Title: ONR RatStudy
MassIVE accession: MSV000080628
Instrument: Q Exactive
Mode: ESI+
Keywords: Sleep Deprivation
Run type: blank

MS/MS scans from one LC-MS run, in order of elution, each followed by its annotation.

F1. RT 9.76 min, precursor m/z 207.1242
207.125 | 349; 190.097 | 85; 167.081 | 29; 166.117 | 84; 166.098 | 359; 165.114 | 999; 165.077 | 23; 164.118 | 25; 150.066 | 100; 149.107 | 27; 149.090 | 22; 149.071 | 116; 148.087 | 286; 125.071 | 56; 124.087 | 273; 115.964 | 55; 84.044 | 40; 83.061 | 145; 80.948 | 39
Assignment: Ion formula C10H15N4O+; adduct and structure open.
Fragment ions: m/z 207.125 C10H15N4O+ precursor | m/z 190.097 C10H12N3O+ loss of NH3 | m/z 166.098 C8H12N3O+ loss of C2H3N | m/z 165.114 C8H13N4+ loss of C2H2O | m/z 150.066 C7H8N3O+ loss of C3H7N | m/z 149.071 C8H9N2O+ loss of C2H6N2 | m/z 148.087 C8H10N3+ loss of C2H5NO | m/z 125.071 C6H9N2O+ loss of C4H6N2 | m/z 124.087 C6H10N3+ loss of C4H5NO | m/z 84.044 C4H6NO+ | m/z 83.061 C4H7N2+

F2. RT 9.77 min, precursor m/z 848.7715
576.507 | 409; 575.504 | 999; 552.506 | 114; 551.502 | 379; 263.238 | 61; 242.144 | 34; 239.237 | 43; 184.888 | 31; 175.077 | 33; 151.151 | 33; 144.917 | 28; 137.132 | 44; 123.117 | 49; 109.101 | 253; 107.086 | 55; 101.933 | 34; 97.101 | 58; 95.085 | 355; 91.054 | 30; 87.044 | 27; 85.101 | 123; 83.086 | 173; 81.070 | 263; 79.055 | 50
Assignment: Lipid: TG 50:2 (C53H98O6, [M+NH4]+).
Fragment ions: m/z 575.504 C37H67O4+ | m/z 551.502 C35H67O4+ | m/z 263.238 C18H31O+ | m/z 239.237 C16H31O+ | m/z 137.132 C10H17+ | m/z 123.117 C9H15+ | m/z 109.101 C8H13+ | m/z 107.086 C8H11+ | m/z 97.101 C7H13+ | m/z 95.085 C7H11+ | m/z 85.101 C6H13+ | m/z 83.086 C6H11+ | m/z 81.070 C6H9+ | m/z 79.055 C6H7+

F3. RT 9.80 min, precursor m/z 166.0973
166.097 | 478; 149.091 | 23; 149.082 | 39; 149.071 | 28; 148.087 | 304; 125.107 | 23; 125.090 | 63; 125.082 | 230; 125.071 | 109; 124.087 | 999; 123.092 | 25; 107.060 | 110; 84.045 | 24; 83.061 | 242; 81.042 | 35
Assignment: Ion formula C8H12N3O+; adduct and structure open.
Fragment ions: m/z 166.097 C8H12N3O+ precursor | m/z 148.087 C8H10N3+ loss of H2O | m/z 125.071 C6H9N2O+ loss of C2H3N | m/z 124.087 C6H10N3+ loss of C2H2O | m/z 107.060 C6H7N2+ loss of C2H5NO | m/z 83.061 C4H7N2+ loss of C4H5NO

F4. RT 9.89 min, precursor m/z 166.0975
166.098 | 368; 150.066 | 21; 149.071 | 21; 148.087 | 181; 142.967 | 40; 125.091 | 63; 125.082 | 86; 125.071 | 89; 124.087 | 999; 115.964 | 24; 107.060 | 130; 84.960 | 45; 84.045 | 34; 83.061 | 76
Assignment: Likely formula C8H11N3O ([M+H]+, ion C8H12N3O+).
Possible structures for C8H11N3O [M+H]+ (probability): 0.09 N-(2,5-dimethylpyrimidin-4-yl)acetamide, CC(=O)Nc1nc(C)ncc1C (in silico) | 0.04 CC(=O)Nc1cnc(C)nc1C (in silico) | 0.04 CC(=O)Nc1nc(C)cnc1C (in silico) | 0.83 not listed
Fragment ions: m/z 166.098 C8H12N3O+ precursor | m/z 148.087 C8H10N3+ loss of H2O | m/z 125.071 C6H9N2O+ loss of C2H3N | m/z 124.087 C6H10N3+ loss of C2H2O | m/z 107.060 C6H7N2+ loss of C2H5NO | m/z 83.061 C4H7N2+ loss of C4H5NO

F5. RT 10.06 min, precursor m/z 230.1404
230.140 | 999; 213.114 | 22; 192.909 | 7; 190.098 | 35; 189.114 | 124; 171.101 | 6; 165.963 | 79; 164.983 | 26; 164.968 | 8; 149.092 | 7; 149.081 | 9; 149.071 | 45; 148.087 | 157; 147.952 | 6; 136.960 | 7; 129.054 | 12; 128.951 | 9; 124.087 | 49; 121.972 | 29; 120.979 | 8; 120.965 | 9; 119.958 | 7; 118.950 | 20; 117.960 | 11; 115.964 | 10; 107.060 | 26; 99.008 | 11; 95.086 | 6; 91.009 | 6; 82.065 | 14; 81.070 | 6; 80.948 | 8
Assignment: Ion formula C12H16N5+; adduct and structure open. Likely class: Diazines.
Fragment ions: m/z 230.140 C12H16N5+ precursor | m/z 213.114 C12H13N4+ loss of NH3 | m/z 189.114 C10H13N4+ loss of C2H3N | m/z 148.087 C8H10N3+ loss of C4H6N2 | m/z 124.087 C6H10N3+ | m/z 107.060 C6H7N2+ | m/z 82.065 C5H8N+

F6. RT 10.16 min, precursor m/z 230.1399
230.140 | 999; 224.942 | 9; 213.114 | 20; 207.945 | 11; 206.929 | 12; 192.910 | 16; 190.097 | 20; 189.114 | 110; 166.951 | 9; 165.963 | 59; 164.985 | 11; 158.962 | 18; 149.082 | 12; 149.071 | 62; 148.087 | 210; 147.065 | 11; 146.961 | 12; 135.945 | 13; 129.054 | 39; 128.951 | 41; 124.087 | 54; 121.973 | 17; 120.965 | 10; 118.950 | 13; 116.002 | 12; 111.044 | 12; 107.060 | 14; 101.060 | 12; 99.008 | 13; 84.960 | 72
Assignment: Ion formula C12H16N5+; adduct and structure open. Likely class: Diazines.
Fragment ions: m/z 230.140 C12H16N5+ precursor | m/z 213.114 C12H13N4+ loss of NH3 | m/z 189.114 C10H13N4+ loss of C2H3N | m/z 149.082 C7H9N4+ loss of C5H7N | m/z 148.087 C8H10N3+ loss of C4H6N2 | m/z 124.087 C6H10N3+ | m/z 107.060 C6H7N2+

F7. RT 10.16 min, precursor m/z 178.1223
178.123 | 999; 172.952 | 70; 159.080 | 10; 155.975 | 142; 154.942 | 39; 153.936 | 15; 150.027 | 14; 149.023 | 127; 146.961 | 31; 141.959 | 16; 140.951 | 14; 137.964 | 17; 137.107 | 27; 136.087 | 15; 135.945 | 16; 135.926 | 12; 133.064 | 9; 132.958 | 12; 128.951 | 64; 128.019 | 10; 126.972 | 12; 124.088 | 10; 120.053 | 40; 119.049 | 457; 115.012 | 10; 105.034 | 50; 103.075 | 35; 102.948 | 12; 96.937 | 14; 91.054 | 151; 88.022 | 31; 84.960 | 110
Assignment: Ion formula C11H16NO+; adduct and structure open.
Fragment ions: m/z 178.123 C11H16NO+ precursor | m/z 119.049 C8H7O+ loss of C3H9N | m/z 105.034 C7H5O+ loss of C4H11N | m/z 91.054 C7H7+ loss of C4H9NO

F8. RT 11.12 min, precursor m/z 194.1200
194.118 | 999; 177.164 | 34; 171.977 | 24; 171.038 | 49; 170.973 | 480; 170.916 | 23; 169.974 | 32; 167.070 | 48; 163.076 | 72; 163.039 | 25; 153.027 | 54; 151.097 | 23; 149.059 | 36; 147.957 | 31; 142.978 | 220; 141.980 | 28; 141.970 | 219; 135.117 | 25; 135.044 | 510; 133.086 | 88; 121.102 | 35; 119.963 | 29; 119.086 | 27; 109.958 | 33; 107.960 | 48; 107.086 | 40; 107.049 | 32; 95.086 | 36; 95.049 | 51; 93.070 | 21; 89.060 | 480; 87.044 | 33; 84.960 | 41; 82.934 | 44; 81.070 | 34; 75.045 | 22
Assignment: Ion formula C11H16NO2+; adduct and structure open.
Fragment ions: m/z 194.118 C11H16NO2+ precursor | m/z 163.076 C10H11O2+ loss of CH5N | m/z 149.059 C9H9O2+ loss of C2H7N | m/z 135.117 C10H15+ loss of CHNO2 | m/z 135.044 C8H7O2+ loss of C3H9N | m/z 121.102 C9H13+ loss of C2H3NO2 | m/z 119.086 C9H11+ loss of C2H5NO2 | m/z 107.086 C8H11+ loss of C3H5NO2 | m/z 107.049 C7H7O+ loss of C4H9NO | m/z 95.086 C7H11+ loss of C4H5NO2 | m/z 95.049 C6H7O+ loss of C5H9NO | m/z 93.070 C7H9+ | m/z 87.044 C4H7O2+ | m/z 81.070 C6H9+ | m/z 75.045 C3H7O2+
